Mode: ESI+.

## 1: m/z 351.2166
strong (>30%): 99.044 [C5H7O2+] 183.102 [C10H15O3+ (C10H16O2 lost)] 351.215 [C20H31O5+ precursor]
medium (5-30%): 93.070 [C7H9+] 95.086 [C7H11+] 101.060 [C5H9O2+] 107.086 [C8H11+] 109.065 [C7H9O+] 119.086 [C9H11+] 123.081 125.096 149.096 [C10H13O+] 165.091 [C10H13O2+ (C10H18O3 lost)] 189.127 [C13H17O+ (C7H14O4 lost)] 209.117 [C12H17O3+ (C8H14O2 lost)] 293.174 [C17H25O4+ (C3H6O lost)] 315.195 [C20H27O3+ (2 H2O lost)] 333.206 [C20H29O4+ (H2O lost)]
ID: Ion formula C20H31O5+; adduct and structure open. tR 3.6 min.

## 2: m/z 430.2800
strong (>30%): 97.101 [C7H13+] 107.086 [C8H11+] 125.096 143.107 [C8H15O2+] 180.102 [C10H14NO2+] 227.128 [C12H19O4+] 377.232 [C22H33O5+ (2 H2O + NH3 lost)]
medium (5-30%): 71.049 [C4H7O+] 81.070 [C6H9+] 99.044 [C5H7O2+] 123.081 127.075 [C7H11O2+] 127.112 [C8H15O+] 153.091 [C9H13O2+] 155.107 [C9H15O2+] 167.107 [C10H15O2+] 189.112 [C9H17O4+] 209.117 [C12H17O3+]
ID: Ion formula C22H40NO7+; adduct and structure open. tR 3.7 min.

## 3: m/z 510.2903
strong (>30%): 97.101 [C7H13+] 121.101 125.096 189.112 [C9H17O4+] 227.128 [C12H19O4+] 245.138 [C12H21O5+] 305.159 [C14H25O7+] 475.254 [C23H39O10+ (H2O + NH3 lost)]
medium (5-30%): 83.086 [C6H11+] 107.086 [C8H11+] 131.086 [C10H11+] 139.112 [C9H15O+] 149.096 [C10H13O+] 167.107 [C10H15O2+] 171.102 [C9H15O3+] 185.118 [C10H17O3+] 213.112 [C11H17O4+] 457.243 [C23H37O9+ (2 H2O + NH3 lost)]
ID: C23H44NO11+; most likely C23H40O11 as [M+NH4]+. No structure assigned. tR 3.5 min.

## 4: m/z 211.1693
strong (>30%): 99.044 [C5H7O2+ (C8H16 lost)] 119.086 133.101 135.117 [C10H15+ (C3H8O2 lost)] 175.148 [C13H19+ (2 H2O lost)]
medium (5-30%): 71.049 [C4H7O+ (C9H16O lost)] 81.070 [C6H9+ (C7H14O2 lost)] 83.086 [C6H11+ (C7H12O2 lost)] 93.070 [C7H9+ (C6H14O2 lost)] 95.086 [C7H11+ (C6H12O2 lost)] 97.065 [C6H9O+ (C7H14O lost)] 105.070 [C8H9+ (C5H14O2 lost)] 107.086 [C8H11+ (C5H12O2 lost)] 123.117 [C9H15+ (C4H8O2 lost)] 125.096 141.091 [C8H13O2+ (C5H10 lost)] 147.117 [C11H15+ (C2H8O2 lost)] 193.159 [C13H21O+ (H2O lost)]
ID: C13H23O2+; most likely C13H22O2 as [M+H]+. No structure assigned. tR 3.5 min.

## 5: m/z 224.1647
strong (>30%): 125.096 134.097 [C9H12N+ (C4H10O2 lost)] 143.107 [C8H15O2+ (C5H7N lost)]
medium (5-30%): 71.050 [C4H7O+ (C9H15NO lost)] 97.101 [C7H13+ (C6H9NO2 lost)] 107.086 [C8H11+ (C5H11NO2 lost)] 108.081 [C7H10N+ (C6H12O2 lost)] 146.097 [C10H12N+ (C3H10O2 lost)] 188.144 [C13H18N+ (2 H2O lost)] 206.154 [C13H20NO+ (H2O lost)] 224.165 [C13H22NO2+ precursor]
weak (<5%): 69.034 82.065 85.065 [C5H9O+ (C8H13NO lost)] 117.070 122.097 136.112 148.112
ID: Ion formula C13H22NO2+; adduct and structure open. tR 3.7 min.

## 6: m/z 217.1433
strong (>30%): 69.070 [C5H9+ (C6H12O4 lost)] 97.101 [C7H13+ (C4H8O4 lost)] 107.086 [C8H11+ (C3H10O4 lost)] 135.117 [C10H15+ (CH6O4 lost)] 153.128 [C10H17O+ (CH2O2 + H2O lost)] 217.144 [C11H21O4+ precursor]
medium (5-30%): 55.055 [C4H7+ (C7H14O4 lost)] 57.034 [C3H5O+ (C8H16O3 lost)] 67.055 [C5H7+ (C6H14O4 lost)] 79.055 [C6H7+ (C5H14O4 lost)] 81.070 [C6H9+ (C5H12O4 lost)] 83.086 [C6H11+ (C5H10O4 lost)] 93.070 [C7H9+ (C4H12O4 lost)] 95.086 [C7H11+ (C4H10O4 lost)] 97.065 [C6H9O+ (C5H12O3 lost)] 111.117 [C8H15+ (C3H6O4 lost)] 121.101 125.096
ID: Ion formula C11H21O4+; adduct and structure open. tR 3.6 min.

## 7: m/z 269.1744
strong (>30%): 67.055 [C5H7+] 69.070 [C5H9+] 71.050 [C4H7O+ (C11H18O3 lost)] 79.054 [C6H7+ (C9H18O4 lost)] 81.070 [C6H9+ (C9H16O4 lost)] 83.086 [C6H11+ (C9H14O4 lost)] 85.029 [C4H5O2+ (C11H20O2 lost)] 93.070 [C7H9+ (C8H16O4 lost)] 95.086 [C7H11+ (C8H14O4 lost)] 97.065 [C6H9O+ (C9H16O3 lost)] 107.086 [C8H11+ (C7H14O4 lost)] 121.101 133.101 135.117 [C10H15+ (C5H10O4 lost)] 149.133 [C11H17+ (C4H8O4 lost)] 159.117 [C12H15+ (C3H10O4 lost)] 165.128 [C11H17O+ (C4H8O3 lost)] 269.174 [C15H25O4+ precursor]
ID: Ion formula C15H25O4+; adduct and structure open. tR 3.5 min.

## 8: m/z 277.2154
strong (>30%): 81.070 [C6H9+ (C12H20O2 lost)] 93.070 [C7H9+ (C11H20O2 lost)] 107.086 [C8H11+ (C10H18O2 lost)] 277.216 [C18H29O2+ precursor]
medium (5-30%): 67.055 [C5H7+] 71.086 [C5H11+] 79.055 [C6H7+ (C12H22O2 lost)] 95.086 [C7H11+ (C11H18O2 lost)] 99.081 [C6H11O+ (C12H18O lost)] 109.101 [C8H13+ (C10H16O2 lost)] 119.086 [C9H11+ (C9H18O2 lost)] 121.101 133.101 135.117 [C10H15+ (C8H14O2 lost)] 147.117 [C11H15+ (C7H14O2 lost)] 149.133 [C11H17+ (C7H12O2 lost)] 151.112 [C10H15O+ (C8H14O lost)] 163.112 [C11H15O+ (C7H14O lost)]
ID: Ion formula C18H29O2+; adduct and structure open. tR 3.7 min.

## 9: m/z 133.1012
strong (>30%): 105.070 [C8H9+ (C2H4 lost)] 133.101
medium (5-30%): 91.054 [C7H7+ (C3H6 lost)] 131.086
weak (<5%): 55.055 56.965 67.055 79.055 86.097 89.002 98.007 106.073
ID: Ion formula C10H13+; adduct and structure open. tR 3.5 min.

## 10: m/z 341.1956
strong (>30%): 81.070 [C6H9+] 93.070 [C7H9+] 95.049 [C6H7O+] 95.086 [C7H11+] 97.101 [C7H13+] 99.044 [C5H7O2+] 107.086 [C8H11+] 109.065 [C7H9O+] 111.080 [C7H11O+] 123.081 125.096 135.081 [C9H11O+] 153.091 [C9H13O2+ (C9H16O4 lost)] 221.118 [C13H17O3+ (C5H12O3 lost)] 277.179 [C17H25O3+ (CH2O2 + H2O lost)] 287.164 [C18H23O3+ (3 H2O lost)] 305.175 [C18H25O4+ (2 H2O lost)]
medium (5-30%): 109.101 [C8H13+]
ID: Ion formula C18H29O6+; adduct and structure open. tR 3.6 min.

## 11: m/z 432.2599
strong (>30%): 125.096 170.118 [C9H16NO2+] 227.128 [C12H19O4+]
medium (5-30%): 55.055 [C4H7+] 81.070 [C6H9+] 83.086 [C6H11+] 93.070 [C7H9+] 95.086 [C7H11+] 97.101 [C7H13+] 99.044 [C5H7O2+] 107.086 [C8H11+] 109.101 [C8H13+] 133.101 135.081 [C9H11O+] 153.091 [C9H13O2+] 189.112 [C9H17O4+] 245.138 [C12H21O5+ (C9H17NO3 lost)] 414.250 [C21H36NO7+ (H2O lost)]
ID: C21H38NO8+; most likely C21H37NO8 as [M+H]+. No structure assigned. tR 3.6 min.

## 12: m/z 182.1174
strong (>30%): 122.097 [C8H12N+ (C2H4O2 lost)] 135.081 [C9H11O+ (CH5NO lost)] 182.118 [C10H16NO2+ precursor]
medium (5-30%): 93.070 [C7H9+ (C3H7NO2 lost)] 95.049 [C6H7O+ (C4H9NO lost)] 99.044 [C5H7O2+ (C5H9N lost)] 107.086 [C8H11+ (C2H5NO2 lost)] 113.964 121.065 [C8H9O+ (C2H7NO lost)] 121.101 123.044 [C7H7O2+ (C3H9N lost)] 123.081 125.060 [C7H9O2+ (C3H7N lost)] 131.974 136.084 163.076 164.107 [C10H14NO+ (H2O lost)] 165.091 [C10H13O2+ (NH3 lost)]
ID: Ion formula C10H16NO2+; adduct and structure open. tR 3.5 min.

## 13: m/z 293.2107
strong (>30%): 71.086 [C5H11+] 81.070 [C6H9+] 93.070 [C7H9+] 95.086 [C7H11+ (C11H18O3 lost)] 99.081 [C6H11O+ (C12H18O2 lost)] 105.070 [C8H9+ (C10H20O3 lost)] 107.086 [C8H11+ (C10H18O3 lost)] 119.086 [C9H11+ (C9H18O3 lost)] 123.081 151.112 [C10H15O+ (C8H14O2 lost)] 168.102 275.200 [C18H27O2+ (H2O lost)] 293.211 [C18H29O3+ precursor]
medium (5-30%): 133.101 135.117 [C10H15+ (C8H14O3 lost)] 147.117 [C11H15+ (C7H14O3 lost)] 149.096 [C10H13O+ (C8H16O2 lost)] 247.085
ID: Ion formula C18H29O3+; adduct and structure open. tR 3.5 min.

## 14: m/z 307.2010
strong (>30%): 122.097 [C8H12N+ (C9H15NO3 lost)] 182.118 [C10H16NO2+ (C7H11NO lost)]
medium (5-30%): 126.091 [C7H12NO+ (C10H15NO2 lost)] 164.107 [C10H14NO+ (C7H13NO2 lost)] 247.181 [C15H23N2O+ (C2H4O2 lost)] 307.202 [C17H27N2O3+ precursor]
weak (<5%): 83.086 [C6H11+] 183.121
ID: Ion formula probably C17H27N2O3+. tR 3.5 min.

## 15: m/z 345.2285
strong (>30%): 71.086 [C5H11+] 81.070 [C6H9+] 93.070 [C7H9+] 95.086 [C7H11+] 99.081 [C6H11O+] 107.086 [C8H11+] 109.101 [C8H13+] 111.081 [C7H11O+] 123.080 125.096 153.091 [C9H13O2+ (C9H20O4 lost)] 155.107 [C9H15O2+ (C9H18O4 lost)] 163.112 [C11H15O+ (C7H18O5 lost)] 183.102 [C10H15O3+ (C8H18O3 lost)] 249.185 [C16H25O2+ (C2H8O4 lost)] 291.195 [C18H27O3+ (3 H2O lost)] 327.181
medium (5-30%): 209.118
ID: Ion formula C18H33O6+; adduct and structure open. tR 3.5 min.

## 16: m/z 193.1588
strong (>30%): 133.101 135.117 [C10H15+ (C3H6O lost)] 175.148 [C13H19+ (H2O lost)]
medium (5-30%): 81.070 [C6H9+ (C7H12O lost)] 93.070 [C7H9+ (C6H12O lost)] 95.086 [C7H11+ (C6H10O lost)] 105.070 [C8H9+ (C5H12O lost)] 107.086 [C8H11+ (C5H10O lost)] 119.086 [C9H11+ (C4H10O lost)] 137.096 [C9H13O+ (C4H8 lost)] 147.117 [C11H15+ (C2H6O lost)] 193.159 [C13H21O+ precursor]
weak (<5%): 69.070 71.049 91.054 123.081 123.117 [C9H15+ (C4H6O lost)] 136.120
ID: Ion formula C13H21O+; adduct and structure open. tR 3.5 min.

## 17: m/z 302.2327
strong (>30%): 99.044 [C5H7O2+] 127.112 [C8H15O+ (C8H17NO3 lost)] 139.112 [C9H15O+ (C7H17NO3 lost)] 155.107 [C9H15O2+ (C7H17NO2 lost)] 181.122 267.195 [C16H27O3+ (H2O + NH3 lost)]
medium (5-30%): 71.050 [C4H7O+] 85.029 [C4H5O2+] 93.070 [C7H9+] 95.086 [C7H11+] 109.101 [C8H13+ (C8H19NO4 lost)] 121.101 163.112 [C11H15O+ (C5H17NO3 lost)] 180.102 209.154 [C13H21O2+ (C3H11NO2 lost)] 225.185 [C14H25O2+ (C2H7NO2 lost)] 249.185 [C16H25O2+ (2 H2O + NH3 lost)] 267.160
ID: C16H32NO4+; most likely C16H28O4 as [M+NH4]+. No structure assigned. tR 3.6 min.

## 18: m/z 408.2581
strong (>30%): 83.086 [C6H11+] 97.101 [C7H13+] 111.081 [C7H11O+] 125.096 175.097 [C8H15O4+] 189.112 [C9H17O4+] 203.128 [C10H19O4+] 217.144 [C11H21O4+ (C8H17NO4 lost)] 231.123 [C11H19O5+ (C8H19NO3 lost)] 245.138 [C12H21O5+ (C7H17NO3 lost)] 355.212 [C19H31O6+ (2 H2O + NH3 lost)] 373.223 [C19H33O7+ (H2O + NH3 lost)]
medium (5-30%): 55.055 [C4H7+] 107.086 [C8H11+] 129.091 [C7H13O2+] 157.086 [C8H13O3+] 213.112 [C11H17O4+ (C8H21NO4 lost)] 227.128
ID: C19H38NO8+; most likely C19H34O8 as [M+NH4]+. No structure assigned. tR 3.5 min.

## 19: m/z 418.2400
strong (>30%): 99.044 [C5H7O2+]
medium (5-30%): 55.055 [C4H7+] 71.050 [C4H7O+] 81.070 [C6H9+] 83.049 [C5H7O+] 83.086 [C6H11+] 95.086 [C7H11+] 97.101 [C7H13+] 101.060 [C5H9O2+] 107.086 [C8H11+] 109.101 [C8H13+] 123.081 125.096 167.070 [C9H11O3+] 181.050 [C9H9O4+] 191.070 [C11H11O3+] 227.128 [C12H19O4+ (C8H17NO4 lost)] 383.205 [C20H31O7+ (H2O + NH3 lost)]
ID: C20H36NO8+; most likely C20H32O8 as [M+NH4]+. No structure assigned. tR 3.6 min.

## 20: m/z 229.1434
strong (>30%): 109.101 [C8H13+ (C4H8O4 lost)] 147.117 [C11H15+ (CH6O4 lost)] 165.128 [C11H17O+ (CH2O2 + H2O lost)] 229.144 [C12H21O4+ precursor]
medium (5-30%): 67.055 [C5H7+ (C7H14O4 lost)] 81.070 [C6H9+ (C6H12O4 lost)] 91.054 [C7H7+ (C5H14O4 lost)] 95.086 [C7H11+ (C5H10O4 lost)] 105.070 [C8H9+ (C4H12O4 lost)] 107.086 [C8H11+ (C4H10O4 lost)] 119.086 [C9H11+ (C3H10O4 lost)] 121.101 123.117 [C9H15+ (C3H6O4 lost)] 133.101 157.101 [C12H13+ (H8O4 lost)] 173.117 175.112 [C12H15O+ (3 H2O lost)] 193.122 [C12H17O2+ (2 H2O lost)]
ID: Tentative: FA 12:2;O2 (C12H20O4, [M+H]+). Compound class: fatty acid. tR 3.5 min.

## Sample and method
Source: Homo sapiens
MS platform: Q Exactive
Sample: extract: ethanol-water (9:1); method: C18 positive ESI, Q Exactive; clinical group: healthy; material: feces
Data set: Amerindians UrbanizationGradient
